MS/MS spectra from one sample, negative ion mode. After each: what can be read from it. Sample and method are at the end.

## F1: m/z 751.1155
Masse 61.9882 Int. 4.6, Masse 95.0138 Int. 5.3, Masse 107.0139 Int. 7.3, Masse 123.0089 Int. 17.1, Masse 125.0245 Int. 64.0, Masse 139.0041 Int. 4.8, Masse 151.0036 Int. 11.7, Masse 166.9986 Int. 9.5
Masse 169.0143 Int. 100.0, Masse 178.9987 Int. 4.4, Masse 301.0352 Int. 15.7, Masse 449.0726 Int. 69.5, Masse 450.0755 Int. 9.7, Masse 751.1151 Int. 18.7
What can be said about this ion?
Ion C35H27O19-, likely [M-H]- of C35H28O19; structure open. Confidence 1.00. Collision energy 27.5.
Annotated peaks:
- m/z 751.1151 C35H27O19- (precursor)
- m/z 449.0726 C20H17O12-
- m/z 301.0352 C15H9O7-
- m/z 169.0143 C7H5O5-
- m/z 125.0245 C6H5O3-
- m/z 95.0138 C5H3O2-

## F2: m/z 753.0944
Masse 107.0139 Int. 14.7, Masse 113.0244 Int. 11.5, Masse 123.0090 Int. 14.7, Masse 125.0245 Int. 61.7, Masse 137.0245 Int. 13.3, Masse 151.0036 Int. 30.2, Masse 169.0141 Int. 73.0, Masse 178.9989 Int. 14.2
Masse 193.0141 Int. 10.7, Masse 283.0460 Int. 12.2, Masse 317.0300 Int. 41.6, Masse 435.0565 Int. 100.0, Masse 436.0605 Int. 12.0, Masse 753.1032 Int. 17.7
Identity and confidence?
Composition C34H25O20-; not identified further. Confidence 0.99. Collision energy 27.5.
Annotated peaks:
- m/z 753.1032 C34H25O20- (precursor)
- m/z 435.0565 C19H15O12-
- m/z 317.0300 C15H9O8-
- m/z 283.0460 C12H11O8-
- m/z 193.0141 C9H5O5-
- m/z 169.0141 C7H5O5-
- m/z 137.0245 C7H5O3-
- m/z 125.0245 C6H5O3-
- m/z 113.0244 C5H5O3-

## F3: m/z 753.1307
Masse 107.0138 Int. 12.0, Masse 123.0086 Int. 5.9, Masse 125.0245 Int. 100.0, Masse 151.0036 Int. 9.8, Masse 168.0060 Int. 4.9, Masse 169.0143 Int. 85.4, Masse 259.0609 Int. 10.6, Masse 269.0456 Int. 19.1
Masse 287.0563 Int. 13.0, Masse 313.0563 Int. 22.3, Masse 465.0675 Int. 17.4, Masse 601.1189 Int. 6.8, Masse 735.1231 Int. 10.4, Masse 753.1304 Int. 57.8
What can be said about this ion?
Ion C35H29O19-, likely [M-H]- of C35H30O19; structure open. Confidence 0.98. Collision energy 27.5.
Annotated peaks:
- m/z 753.1304 C35H29O19- (precursor)
- m/z 735.1231 C35H27O18- (H2O lost)
- m/z 601.1189 C28H25O15- (C7H4O4 lost)
- m/z 465.0675 C20H17O13-
- m/z 313.0563 C13H13O9-
- m/z 287.0563 C15H11O6-
- m/z 269.0456 C15H9O5-
- m/z 259.0609 C14H11O5-
- m/z 169.0143 C7H5O5-
- m/z 125.0245 C6H5O3-

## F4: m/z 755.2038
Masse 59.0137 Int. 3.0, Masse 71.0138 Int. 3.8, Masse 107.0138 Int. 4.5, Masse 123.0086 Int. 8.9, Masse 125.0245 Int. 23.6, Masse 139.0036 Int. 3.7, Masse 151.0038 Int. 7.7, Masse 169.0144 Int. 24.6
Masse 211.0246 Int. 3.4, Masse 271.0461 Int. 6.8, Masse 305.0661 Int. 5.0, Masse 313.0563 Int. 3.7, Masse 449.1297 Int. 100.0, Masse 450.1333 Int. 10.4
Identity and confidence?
Best ion formula, uncertain: C33H39O20-. Confidence 0.85. Collision energy 27.5.
Annotated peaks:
- m/z 449.1297 C18H25O13-
- m/z 305.0661 C15H13O7-
- m/z 271.0461 C11H11O8-
- m/z 169.0144 C7H5O5-
- m/z 125.0245 C6H5O3-

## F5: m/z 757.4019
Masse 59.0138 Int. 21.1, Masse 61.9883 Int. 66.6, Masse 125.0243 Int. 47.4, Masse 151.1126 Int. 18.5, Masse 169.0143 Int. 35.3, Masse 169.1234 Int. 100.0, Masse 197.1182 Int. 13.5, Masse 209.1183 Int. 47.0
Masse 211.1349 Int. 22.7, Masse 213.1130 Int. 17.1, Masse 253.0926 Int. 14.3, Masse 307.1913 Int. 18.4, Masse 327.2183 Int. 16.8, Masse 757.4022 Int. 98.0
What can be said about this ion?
Composition C38H61O15-; not identified further. Confidence 0.94. Collision energy 27.5.
Annotated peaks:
- m/z 757.4022 C38H61O15- (precursor)
- m/z 327.2183 C18H31O5-
- m/z 307.1913 C18H27O4-
- m/z 253.0926 C9H17O8-
- m/z 213.1130 C11H17O4-
- m/z 211.1349 C12H19O3-
- m/z 209.1183 C12H17O3-
- m/z 197.1182 C11H17O3-
- m/z 169.1234 C10H17O2-
- m/z 169.0143 C7H5O5-
- m/z 151.1126 C10H15O-
- m/z 125.0243 C6H5O3-
- m/z 59.0138 C2H3O2-

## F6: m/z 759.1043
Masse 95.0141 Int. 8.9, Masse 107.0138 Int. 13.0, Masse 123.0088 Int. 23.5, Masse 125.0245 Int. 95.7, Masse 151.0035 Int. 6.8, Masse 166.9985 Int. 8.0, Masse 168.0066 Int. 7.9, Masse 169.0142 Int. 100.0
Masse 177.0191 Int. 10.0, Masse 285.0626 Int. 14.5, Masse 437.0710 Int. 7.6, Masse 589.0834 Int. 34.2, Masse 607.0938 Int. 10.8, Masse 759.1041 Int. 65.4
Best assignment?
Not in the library, but it fragments like [(2R,3R,4R,5R,6S)-5-hydroxy-3,4,6-tris[(3,4,5-trihydroxybenzoyl)oxy]oxan-2-yl]methyl 3,4,5-trihydroxybenzoate (O=C(OCC1OC(OC(=O)c2cc(O)c(O)c(O)c2)C(O)C(OC(=O)c2cc(O)c(O)c(O)c2)C1OC(=O)c1cc(O)c(O)c(O)c1)c1cc(O)c(O)c(O)c1) offset by -27.9949 = -CO. So [M-H]- of C33H28O21. The link is tentative. Collision energy 27.5.
Annotated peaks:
- m/z 759.1041 C33H27O21- (precursor)
- m/z 285.0626 C12H13O8-
- m/z 177.0191 C9H5O4-
- m/z 169.0142 C7H5O5-
- m/z 125.0245 C6H5O3-
- m/z 95.0141 C5H3O2-

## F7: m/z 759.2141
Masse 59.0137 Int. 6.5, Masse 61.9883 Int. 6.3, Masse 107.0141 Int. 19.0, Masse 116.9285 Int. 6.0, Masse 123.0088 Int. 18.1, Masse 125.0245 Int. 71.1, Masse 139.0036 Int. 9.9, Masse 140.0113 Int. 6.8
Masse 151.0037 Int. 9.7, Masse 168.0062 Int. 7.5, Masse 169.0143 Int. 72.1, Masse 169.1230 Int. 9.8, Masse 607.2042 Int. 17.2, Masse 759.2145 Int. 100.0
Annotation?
Ion C36H39O18-, likely [M-H]- of C36H40O18; structure open. Confidence 0.92. Collision energy 27.5.
Annotated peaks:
- m/z 759.2145 C36H39O18- (precursor)
- m/z 607.2042 C29H35O14- (C7H4O4 lost)
- m/z 169.1230 C10H17O2-
- m/z 169.0143 C7H5O5-
- m/z 168.0062 C7H4O5-•
- m/z 125.0245 C6H5O3-
- m/z 59.0137 C2H3O2-

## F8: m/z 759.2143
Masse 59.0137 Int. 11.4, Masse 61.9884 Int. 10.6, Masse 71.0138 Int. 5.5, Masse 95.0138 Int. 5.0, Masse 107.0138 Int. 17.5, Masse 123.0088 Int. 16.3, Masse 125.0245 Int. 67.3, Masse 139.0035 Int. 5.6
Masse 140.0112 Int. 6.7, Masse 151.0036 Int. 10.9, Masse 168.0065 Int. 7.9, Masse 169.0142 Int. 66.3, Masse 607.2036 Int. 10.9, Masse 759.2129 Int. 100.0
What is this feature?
Composition C36H39O18-; not identified further. Confidence 0.94. Collision energy 27.5.
Annotated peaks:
- m/z 759.2129 C36H39O18- (precursor)
- m/z 607.2036 C29H35O14- (C7H4O4 lost)
- m/z 169.0142 C7H5O5-
- m/z 168.0065 C7H4O5-•
- m/z 125.0245 C6H5O3-
- m/z 95.0138 C5H3O2-
- m/z 71.0138 C3H3O2-
- m/z 59.0137 C2H3O2-

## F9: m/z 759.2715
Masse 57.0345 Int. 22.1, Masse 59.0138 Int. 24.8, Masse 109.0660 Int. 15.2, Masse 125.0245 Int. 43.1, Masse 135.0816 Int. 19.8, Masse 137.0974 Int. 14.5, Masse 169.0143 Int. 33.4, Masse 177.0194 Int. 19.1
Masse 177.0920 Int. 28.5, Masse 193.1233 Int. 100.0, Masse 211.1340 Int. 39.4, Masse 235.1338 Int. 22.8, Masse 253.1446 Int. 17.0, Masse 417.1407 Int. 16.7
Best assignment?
Best ion formula, uncertain: C34H47O19-. Confidence 0.59. Collision energy 27.5.
Annotated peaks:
- m/z 417.1407 C18H25O11-
- m/z 253.1446 C14H21O4-
- m/z 235.1338 C14H19O3-
- m/z 211.1340 C12H19O3-
- m/z 193.1233 C12H17O2-
- m/z 177.0920 C11H13O2-
- m/z 177.0194 C9H5O4-
- m/z 169.0143 C7H5O5-
- m/z 137.0974 C9H13O-
- m/z 135.0816 C9H11O-
- m/z 125.0245 C6H5O3-
- m/z 109.0660 C7H9O-
- m/z 59.0138 C2H3O2-
- m/z 57.0345 C3H5O-

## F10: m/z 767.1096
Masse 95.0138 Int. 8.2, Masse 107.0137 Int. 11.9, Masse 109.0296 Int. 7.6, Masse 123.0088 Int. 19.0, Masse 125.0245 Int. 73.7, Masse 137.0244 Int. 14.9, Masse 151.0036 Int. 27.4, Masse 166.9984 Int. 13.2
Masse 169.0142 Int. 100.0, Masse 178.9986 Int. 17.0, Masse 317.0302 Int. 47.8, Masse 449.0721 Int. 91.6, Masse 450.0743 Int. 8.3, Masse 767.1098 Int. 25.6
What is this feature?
Composition C35H27O20-; not identified further. Confidence 1.00. Collision energy 27.5.
Annotated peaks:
- m/z 767.1098 C35H27O20- (precursor)
- m/z 449.0721 C20H17O12-
- m/z 317.0302 C15H9O8-
- m/z 169.0142 C7H5O5-
- m/z 137.0244 C7H5O3-
- m/z 125.0245 C6H5O3-
- m/z 109.0296 C6H5O2-
- m/z 95.0138 C5H3O2-

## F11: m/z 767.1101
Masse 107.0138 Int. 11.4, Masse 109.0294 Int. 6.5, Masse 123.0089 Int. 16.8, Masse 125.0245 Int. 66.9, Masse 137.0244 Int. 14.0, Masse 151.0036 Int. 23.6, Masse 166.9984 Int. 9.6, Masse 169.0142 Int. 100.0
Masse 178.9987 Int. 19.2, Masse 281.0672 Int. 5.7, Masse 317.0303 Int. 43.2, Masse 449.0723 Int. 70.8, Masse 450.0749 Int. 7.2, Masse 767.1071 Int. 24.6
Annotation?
Composition C35H27O20-; not identified further. Confidence 1.00. Collision energy 27.5.
Annotated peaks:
- m/z 767.1071 C35H27O20- (precursor)
- m/z 449.0723 C20H17O12-
- m/z 317.0303 C15H9O8-
- m/z 281.0672 C13H13O7-
- m/z 169.0142 C7H5O5-
- m/z 137.0244 C7H5O3-
- m/z 125.0245 C6H5O3-
- m/z 109.0294 C6H5O2-

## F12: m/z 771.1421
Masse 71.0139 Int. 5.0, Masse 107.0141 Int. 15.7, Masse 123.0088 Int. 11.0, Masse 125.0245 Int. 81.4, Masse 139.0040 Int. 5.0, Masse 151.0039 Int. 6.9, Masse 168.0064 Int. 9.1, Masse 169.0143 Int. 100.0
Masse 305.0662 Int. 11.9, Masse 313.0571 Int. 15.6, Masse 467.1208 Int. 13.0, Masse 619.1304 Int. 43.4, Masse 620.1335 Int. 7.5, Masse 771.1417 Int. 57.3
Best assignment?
Ion C35H31O20-, likely [M-H]- of C35H32O20; structure open. Confidence 0.99. Collision energy 27.5.
Annotated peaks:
- m/z 771.1417 C35H31O20- (precursor)
- m/z 619.1304 C28H27O16- (C7H4O4 lost)
- m/z 467.1208 C21H23O12-
- m/z 313.0571 C13H13O9-
- m/z 305.0662 C15H13O7-
- m/z 169.0143 C7H5O5-
- m/z 125.0245 C6H5O3-
- m/z 71.0139 C3H3O2-

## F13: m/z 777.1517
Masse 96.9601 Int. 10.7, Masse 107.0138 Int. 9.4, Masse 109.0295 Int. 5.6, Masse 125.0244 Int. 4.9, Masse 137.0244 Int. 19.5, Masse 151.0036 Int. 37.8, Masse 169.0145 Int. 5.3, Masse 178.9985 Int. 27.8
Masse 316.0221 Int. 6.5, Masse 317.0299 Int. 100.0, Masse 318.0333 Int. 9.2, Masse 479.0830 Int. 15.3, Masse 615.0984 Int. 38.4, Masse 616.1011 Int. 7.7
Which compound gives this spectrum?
Ion C34H33O21-, likely [M-H]- of C34H34O21; structure open. Confidence 0.98. Collision energy 27.5.
Annotated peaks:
- m/z 615.0984 C28H23O16- (C6H10O5 lost)
- m/z 479.0830 C21H19O13-
- m/z 317.0299 C15H9O8-
- m/z 169.0145 C7H5O5-
- m/z 137.0244 C7H5O3-
- m/z 125.0244 C6H5O3-
- m/z 109.0295 C6H5O2-

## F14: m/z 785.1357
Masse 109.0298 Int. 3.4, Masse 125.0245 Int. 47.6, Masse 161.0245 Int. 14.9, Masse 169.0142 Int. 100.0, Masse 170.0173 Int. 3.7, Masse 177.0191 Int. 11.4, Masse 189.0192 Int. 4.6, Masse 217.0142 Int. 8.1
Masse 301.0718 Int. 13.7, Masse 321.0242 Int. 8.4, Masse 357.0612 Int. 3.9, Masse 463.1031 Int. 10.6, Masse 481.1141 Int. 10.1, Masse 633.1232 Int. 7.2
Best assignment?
Ion C39H29O18-, likely [M-H]- of C39H30O18; structure open. Confidence 0.93. Collision energy 27.5.
Annotated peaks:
- m/z 481.1141 C25H21O10-
- m/z 463.1031 C25H19O9-
- m/z 301.0718 C16H13O6-
- m/z 177.0191 C9H5O4-
- m/z 169.0142 C7H5O5-
- m/z 161.0245 C9H5O3-
- m/z 125.0245 C6H5O3-

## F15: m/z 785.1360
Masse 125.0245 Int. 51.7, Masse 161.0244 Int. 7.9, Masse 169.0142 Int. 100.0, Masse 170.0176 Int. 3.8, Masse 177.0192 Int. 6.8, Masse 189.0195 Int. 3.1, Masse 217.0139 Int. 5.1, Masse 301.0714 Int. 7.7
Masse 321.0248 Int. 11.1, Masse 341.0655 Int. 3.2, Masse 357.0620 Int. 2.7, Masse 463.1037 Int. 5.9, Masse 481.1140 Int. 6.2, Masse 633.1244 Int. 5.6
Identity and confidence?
Ion C39H29O18-, likely [M-H]- of C39H30O18; structure open. Confidence 0.93. Collision energy 27.5.
Annotated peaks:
- m/z 633.1244 C32H25O14- (C7H4O4 lost)
- m/z 481.1140 C25H21O10-
- m/z 463.1037 C25H19O9-
- m/z 321.0248 C14H9O9-
- m/z 301.0714 C16H13O6-
- m/z 177.0192 C9H5O4-
- m/z 169.0142 C7H5O5-
- m/z 161.0244 C9H5O3-
- m/z 125.0245 C6H5O3-

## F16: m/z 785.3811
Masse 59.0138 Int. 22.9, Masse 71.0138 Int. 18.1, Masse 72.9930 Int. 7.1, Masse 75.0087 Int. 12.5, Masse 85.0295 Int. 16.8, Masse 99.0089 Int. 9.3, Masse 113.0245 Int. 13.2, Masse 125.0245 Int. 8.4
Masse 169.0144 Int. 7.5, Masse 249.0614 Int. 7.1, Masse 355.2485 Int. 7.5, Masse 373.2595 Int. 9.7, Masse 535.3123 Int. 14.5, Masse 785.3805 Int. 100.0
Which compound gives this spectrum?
Composition C35H61O19-; not identified further. Confidence 0.93. Collision energy 27.5.
Annotated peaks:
- m/z 785.3805 C35H61O19- (precursor)
- m/z 535.3123 C26H47O11-
- m/z 373.2595 C20H37O6-
- m/z 355.2485 C20H35O5-
- m/z 249.0614 C9H13O8-
- m/z 169.0144 C7H5O5-
- m/z 125.0245 C6H5O3-
- m/z 113.0245 C5H5O3-
- m/z 99.0089 C4H3O3-
- m/z 85.0295 C4H5O2-
- m/z 75.0087 C2H3O3-
- m/z 72.9930 C2HO3-
- m/z 71.0138 C3H3O2-
- m/z 59.0138 C2H3O2-

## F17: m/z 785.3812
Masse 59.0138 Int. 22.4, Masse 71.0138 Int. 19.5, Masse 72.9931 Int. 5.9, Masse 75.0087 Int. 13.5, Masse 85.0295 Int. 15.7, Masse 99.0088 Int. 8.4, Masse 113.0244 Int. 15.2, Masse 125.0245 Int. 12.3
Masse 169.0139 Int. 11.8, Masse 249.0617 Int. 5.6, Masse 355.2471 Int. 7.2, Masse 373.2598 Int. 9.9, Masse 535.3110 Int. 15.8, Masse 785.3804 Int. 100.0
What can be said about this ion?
Composition C35H61O19-; not identified further. Confidence 0.93. Collision energy 27.5.
Annotated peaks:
- m/z 785.3804 C35H61O19- (precursor)
- m/z 373.2598 C20H37O6-
- m/z 249.0617 C9H13O8-
- m/z 169.0139 C7H5O5-
- m/z 125.0245 C6H5O3-
- m/z 113.0244 C5H5O3-
- m/z 99.0088 C4H3O3-
- m/z 85.0295 C4H5O2-
- m/z 75.0087 C2H3O3-
- m/z 72.9931 C2HO3-
- m/z 71.0138 C3H3O2-
- m/z 59.0138 C2H3O2-

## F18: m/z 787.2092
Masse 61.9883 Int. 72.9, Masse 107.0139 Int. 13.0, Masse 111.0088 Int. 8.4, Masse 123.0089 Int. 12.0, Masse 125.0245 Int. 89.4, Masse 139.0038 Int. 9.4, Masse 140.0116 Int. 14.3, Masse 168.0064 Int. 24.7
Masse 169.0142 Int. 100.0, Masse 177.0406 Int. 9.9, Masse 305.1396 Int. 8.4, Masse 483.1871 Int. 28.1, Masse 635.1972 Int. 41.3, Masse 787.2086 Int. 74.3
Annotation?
Composition C37H39O19-; not identified further. Confidence 0.90. Collision energy 27.5.
Annotated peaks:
- m/z 787.2086 C37H39O19- (precursor)
- m/z 635.1972 C30H35O15- (C7H4O4 lost)
- m/z 483.1871 C23H31O11-
- m/z 305.1396 C17H21O5-
- m/z 177.0406 C6H9O6-
- m/z 169.0142 C7H5O5-
- m/z 168.0064 C7H4O5-•
- m/z 140.0116 C6H4O4-•
- m/z 125.0245 C6H5O3-
- m/z 111.0088 C5H3O3-

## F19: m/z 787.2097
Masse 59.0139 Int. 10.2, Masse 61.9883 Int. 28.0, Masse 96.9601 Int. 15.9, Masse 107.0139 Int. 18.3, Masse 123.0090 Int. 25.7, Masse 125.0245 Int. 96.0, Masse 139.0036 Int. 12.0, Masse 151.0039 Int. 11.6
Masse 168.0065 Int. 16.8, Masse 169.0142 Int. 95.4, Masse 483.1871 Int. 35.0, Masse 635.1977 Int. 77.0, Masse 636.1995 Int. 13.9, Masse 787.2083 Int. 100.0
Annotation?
Composition C37H39O19-; not identified further. Confidence 0.90. Collision energy 27.5.
Annotated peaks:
- m/z 787.2083 C37H39O19- (precursor)
- m/z 635.1977 C30H35O15- (C7H4O4 lost)
- m/z 483.1871 C23H31O11-
- m/z 169.0142 C7H5O5-
- m/z 168.0065 C7H4O5-•
- m/z 125.0245 C6H5O3-
- m/z 59.0139 C2H3O2-

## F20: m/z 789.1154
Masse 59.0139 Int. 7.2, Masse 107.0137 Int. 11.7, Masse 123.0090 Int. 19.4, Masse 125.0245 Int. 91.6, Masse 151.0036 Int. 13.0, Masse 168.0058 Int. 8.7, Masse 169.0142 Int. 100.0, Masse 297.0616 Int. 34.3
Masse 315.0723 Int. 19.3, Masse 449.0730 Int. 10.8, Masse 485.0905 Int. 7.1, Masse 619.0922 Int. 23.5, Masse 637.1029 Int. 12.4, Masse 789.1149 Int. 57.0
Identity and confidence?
Level 3: related to the [M-H]- ion of [(2R,3R,4R,5R,6S)-5-hydroxy-3,4,6-tris[(3,4,5-trihydroxybenzoyl)oxy]oxan-2-yl]methyl 3,4,5-trihydroxybenzoate, O=C(OCC1OC(OC(=O)c2cc(O)c(O)c(O)c2)C(O)C(OC(=O)c2cc(O)c(O)c(O)c2)C1OC(=O)c1cc(O)c(O)c(O)c1)c1cc(O)c(O)c(O)c1, with +H2 (+2.0157 Da). Likely C34H30O22, observed as [M-H]-. The scaffold is a hypothesis. Collision energy 27.5.
Annotated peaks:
- m/z 789.1149 C34H29O22- (precursor)
- m/z 315.0723 C13H15O9-
- m/z 297.0616 C13H13O8-
- m/z 169.0142 C7H5O5-
- m/z 125.0245 C6H5O3-

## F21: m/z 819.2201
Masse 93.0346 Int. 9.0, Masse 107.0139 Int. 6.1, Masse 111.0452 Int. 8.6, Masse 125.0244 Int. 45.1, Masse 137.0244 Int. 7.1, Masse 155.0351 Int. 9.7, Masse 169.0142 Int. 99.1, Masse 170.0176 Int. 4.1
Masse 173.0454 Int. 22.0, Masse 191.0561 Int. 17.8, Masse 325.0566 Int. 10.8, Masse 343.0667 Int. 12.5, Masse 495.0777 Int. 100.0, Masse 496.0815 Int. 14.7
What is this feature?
Composition C34H43O23-; not identified further. Confidence 0.90. Collision energy 27.5.
Annotated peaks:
- m/z 495.0777 C21H19O14-
- m/z 343.0667 C14H15O10-
- m/z 325.0566 C14H13O9-
- m/z 191.0561 C7H11O6-
- m/z 173.0454 C7H9O5-
- m/z 169.0142 C7H5O5-
- m/z 155.0351 C7H7O4-
- m/z 137.0244 C7H5O3-
- m/z 125.0244 C6H5O3-
- m/z 111.0452 C6H7O2-
- m/z 93.0346 C6H5O-

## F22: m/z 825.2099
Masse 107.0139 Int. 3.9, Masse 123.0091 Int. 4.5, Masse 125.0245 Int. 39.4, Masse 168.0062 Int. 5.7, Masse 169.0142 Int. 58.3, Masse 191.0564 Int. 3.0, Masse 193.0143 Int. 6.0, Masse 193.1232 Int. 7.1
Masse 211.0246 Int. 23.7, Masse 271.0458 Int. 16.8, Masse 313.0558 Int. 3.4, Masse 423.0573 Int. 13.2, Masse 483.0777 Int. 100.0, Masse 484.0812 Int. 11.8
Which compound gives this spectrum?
Composition C36H41O22-; not identified further. Confidence 0.94. Collision energy 27.5.
Annotated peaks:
- m/z 483.0777 C20H19O14-
- m/z 423.0573 C18H15O12-
- m/z 271.0458 C11H11O8-
- m/z 211.0246 C9H7O6-
- m/z 193.1232 C12H17O2-
- m/z 193.0143 C9H5O5-
- m/z 169.0142 C7H5O5-
- m/z 125.0245 C6H5O3-

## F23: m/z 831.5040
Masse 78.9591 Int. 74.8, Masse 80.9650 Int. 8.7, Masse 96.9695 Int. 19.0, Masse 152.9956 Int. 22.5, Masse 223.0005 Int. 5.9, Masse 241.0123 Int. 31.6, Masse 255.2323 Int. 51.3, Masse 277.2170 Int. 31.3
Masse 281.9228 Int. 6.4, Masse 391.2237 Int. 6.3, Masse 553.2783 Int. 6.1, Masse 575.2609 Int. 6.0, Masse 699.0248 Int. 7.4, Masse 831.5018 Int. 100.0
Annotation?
PI 16:0_18:3, C43H77O13P, [M-H]-; phosphatidylinositol by its class-specific fragments. Double-bond positions are not determined. Collision energy 27.5.
Annotated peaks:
- m/z 831.5018 C43H76O13P- (precursor)
- m/z 553.2783 C25H46O11P-
- m/z 277.2170 C18H29O2-
- m/z 241.0123 C6H10O8P-
- m/z 152.9956 C3H6O5P-
- m/z 96.9695 H2O4P-
- m/z 78.9591 O3P-

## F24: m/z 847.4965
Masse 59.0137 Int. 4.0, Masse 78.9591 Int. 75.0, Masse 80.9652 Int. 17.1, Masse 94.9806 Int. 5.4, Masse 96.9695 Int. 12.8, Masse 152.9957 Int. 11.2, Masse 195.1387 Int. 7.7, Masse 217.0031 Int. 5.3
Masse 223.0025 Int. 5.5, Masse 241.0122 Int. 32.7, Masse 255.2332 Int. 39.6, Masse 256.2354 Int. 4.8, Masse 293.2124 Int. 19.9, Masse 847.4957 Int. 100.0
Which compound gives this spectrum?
[M-H]- of PI 34:3;O, C43H77O14P. Confidence 0.97. Collision energy 27.5.
Annotated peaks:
- m/z 847.4957 C43H76O14P- (precursor)
- m/z 293.2124 C18H29O3-
- m/z 255.2332 C16H31O2-
- m/z 241.0122 C6H10O8P-
- m/z 223.0025 C6H8O7P-
- m/z 195.1387 C12H19O2-
- m/z 152.9957 C3H6O5P-
- m/z 96.9695 H2O4P-
- m/z 78.9591 O3P-
- m/z 59.0137 C2H3O2-

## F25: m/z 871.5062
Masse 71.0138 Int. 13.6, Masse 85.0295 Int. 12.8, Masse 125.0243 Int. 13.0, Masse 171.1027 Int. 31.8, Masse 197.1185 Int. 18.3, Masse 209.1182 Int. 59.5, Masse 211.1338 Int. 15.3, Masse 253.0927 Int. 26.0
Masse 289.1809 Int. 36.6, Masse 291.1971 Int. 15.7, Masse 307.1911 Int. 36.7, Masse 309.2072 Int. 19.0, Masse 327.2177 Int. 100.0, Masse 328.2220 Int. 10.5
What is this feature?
Composition C45H75O16-; not identified further. Confidence 0.93. Collision energy 27.5.
Annotated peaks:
- m/z 327.2177 C18H31O5-
- m/z 309.2072 C18H29O4-
- m/z 307.1911 C18H27O4-
- m/z 291.1971 C18H27O3-
- m/z 289.1809 C18H25O3-
- m/z 253.0927 C9H17O8-
- m/z 211.1338 C12H19O3-
- m/z 209.1182 C12H17O3-
- m/z 197.1185 C11H17O3-
- m/z 171.1027 C9H15O3-
- m/z 125.0243 C6H5O3-
- m/z 85.0295 C4H5O2-
- m/z 71.0138 C3H3O2-

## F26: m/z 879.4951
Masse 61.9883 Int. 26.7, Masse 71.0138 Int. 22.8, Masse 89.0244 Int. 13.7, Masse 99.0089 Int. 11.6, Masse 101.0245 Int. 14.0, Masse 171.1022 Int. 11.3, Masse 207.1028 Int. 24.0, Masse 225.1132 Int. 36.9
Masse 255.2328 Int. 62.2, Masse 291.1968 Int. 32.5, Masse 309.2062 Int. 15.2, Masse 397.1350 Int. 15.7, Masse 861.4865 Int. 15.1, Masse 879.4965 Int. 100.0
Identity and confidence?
Composition C43H75O18-; not identified further. Confidence 0.93. Collision energy 27.5.
Annotated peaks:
- m/z 879.4965 C43H75O18- (precursor)
- m/z 861.4865 C43H73O17- (H2O lost)
- m/z 397.1350 C15H25O12-
- m/z 291.1968 C18H27O3-
- m/z 255.2328 C16H31O2-
- m/z 225.1132 C12H17O4-
- m/z 207.1028 C12H15O3-
- m/z 171.1022 C9H15O3-
- m/z 101.0245 C4H5O3-
- m/z 99.0089 C4H3O3-
- m/z 89.0244 C3H5O3-
- m/z 71.0138 C3H3O2-

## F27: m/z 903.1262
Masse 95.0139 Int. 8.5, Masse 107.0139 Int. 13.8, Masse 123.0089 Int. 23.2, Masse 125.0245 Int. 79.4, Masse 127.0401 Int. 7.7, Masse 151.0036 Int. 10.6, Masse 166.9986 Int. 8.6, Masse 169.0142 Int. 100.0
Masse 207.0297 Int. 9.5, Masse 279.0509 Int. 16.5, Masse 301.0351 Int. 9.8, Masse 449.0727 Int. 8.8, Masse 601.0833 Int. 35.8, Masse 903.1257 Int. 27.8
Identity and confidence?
Ion C42H31O23-, likely [M-H]- of C42H32O23; structure open. Confidence 0.94. Collision energy 27.5.
Annotated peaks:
- m/z 903.1257 C42H31O23- (precursor)
- m/z 601.0833 C27H21O16-
- m/z 449.0727 C20H17O12-
- m/z 301.0351 C15H9O7-
- m/z 279.0509 C13H11O7-
- m/z 207.0297 C10H7O5-
- m/z 169.0142 C7H5O5-
- m/z 127.0401 C6H7O3-
- m/z 125.0245 C6H5O3-
- m/z 95.0139 C5H3O2-

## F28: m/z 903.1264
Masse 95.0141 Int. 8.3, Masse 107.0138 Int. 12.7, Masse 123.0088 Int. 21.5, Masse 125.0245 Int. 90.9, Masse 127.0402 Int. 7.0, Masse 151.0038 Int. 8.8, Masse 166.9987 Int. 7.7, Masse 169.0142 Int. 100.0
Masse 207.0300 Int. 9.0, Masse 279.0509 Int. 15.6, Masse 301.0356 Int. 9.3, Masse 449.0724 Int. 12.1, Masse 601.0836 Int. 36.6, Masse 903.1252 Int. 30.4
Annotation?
Ion C42H31O23-, likely [M-H]- of C42H32O23; structure open. Confidence 0.94. Collision energy 27.5.
Annotated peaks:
- m/z 903.1252 C42H31O23- (precursor)
- m/z 601.0836 C27H21O16-
- m/z 449.0724 C20H17O12-
- m/z 301.0356 C15H9O7-
- m/z 279.0509 C13H11O7-
- m/z 207.0300 C10H7O5-
- m/z 169.0142 C7H5O5-
- m/z 127.0402 C6H7O3-
- m/z 125.0245 C6H5O3-
- m/z 95.0141 C5H3O2-

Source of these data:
Study organism: Calliandra haematocephala
Acquired on: Q Exactive
Study: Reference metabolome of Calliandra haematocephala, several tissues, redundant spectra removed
